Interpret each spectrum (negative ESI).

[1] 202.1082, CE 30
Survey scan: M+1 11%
70.063 : 6%, 71.014 : 2% C3H3O2-, 76.019 : 2%,
114.091 : 5% C6H12NO- loss of C3H4O3, 116.995 : 3%, 124.109 : 3%,
130.087 : 24% C6H12NO2- loss of C3H4O2, 140.107 : 4% C8H14NO- loss of CH2O3, 154.087 : 4% C8H12NO2- loss of CH4O2,
154.991 : 2%, 156.101 : 2%, 158.097 : 2%,
158.118 : 26% C8H16NO2- loss of CO2, 168.099 : 3%, 182.986 : 3%,
202.108 : 100% precursor
Call: The ion is C9H16NO4-. Likely class: Carboxylic acids and derivatives. (p = 1.00). Observed at 1.8 min.

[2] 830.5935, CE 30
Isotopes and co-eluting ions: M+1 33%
281.249 : 100% C18H33O2-, 770.573 : 44%
Call: phosphatidylcholine; PC 18:1_18:1; C44H84NO8P; [M+HCOO]-. Double-bond positions are not determined. Observed at 1.7 min.

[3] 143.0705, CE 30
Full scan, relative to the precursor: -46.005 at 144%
87.009 : 100% C3H3O3- loss of C4H8, 92.996 : 67%, 97.066 : 44% C6H9O- loss of CH2O2,
97.107 : 19%, 125.059 : 29% C7H9O2- loss of H2O, 143.070 : 38% precursor
Call: The ion is C7H11O3-. (p = 1.00). Observed at 1.6 min.

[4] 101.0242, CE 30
57.034 : 100% C3H5O- loss of CO2, 69.980 : 4%
Call: C4H5O3-; most likely C4H6O3 as [M-H]-. No structure assigned. (p = 0.91). Observed at 1.6 min.
Candidates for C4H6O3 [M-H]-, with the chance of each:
Acetoacetic acid, CC(=O)CC(=O)O, p=0.30
Succinic acid semialdehyde, O=CCCC(=O)O, p=0.08
buta-1,3-diene-1,1,4-triol, OC=CC=C(O)O, p=0.07
not listed, p=0.55

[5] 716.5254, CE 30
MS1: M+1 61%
196.038 : 4% C5H11NO5P-, 253.217 : 25% C16H29O2-, 255.233 : 38% C16H31O2-,
281.213 : 5%, 281.249 : 100% C18H33O2-, 283.263 : 5% C18H35O2-,
452.278 : 5% C21H43NO7P-, 716.527 : 32% precursor
Call: Fragments are those of a phosphatidylethanolamine. Mass fits PE 16:0_18:1, C39H76NO8P, as [M-H]-. Observed at 1.7 min.

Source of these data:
Acquired on: Thermo Q Exactive HF hybrid Orbitrap
Study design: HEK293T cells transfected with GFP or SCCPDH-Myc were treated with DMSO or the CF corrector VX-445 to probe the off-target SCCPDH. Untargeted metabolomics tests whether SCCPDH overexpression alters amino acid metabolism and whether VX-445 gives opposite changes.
Run details: run type: pooled QC; material: HEK cells; chromatography: HILIC; XBridge BEH Amide (100 x 2.1mm,2.5um)
Dataset: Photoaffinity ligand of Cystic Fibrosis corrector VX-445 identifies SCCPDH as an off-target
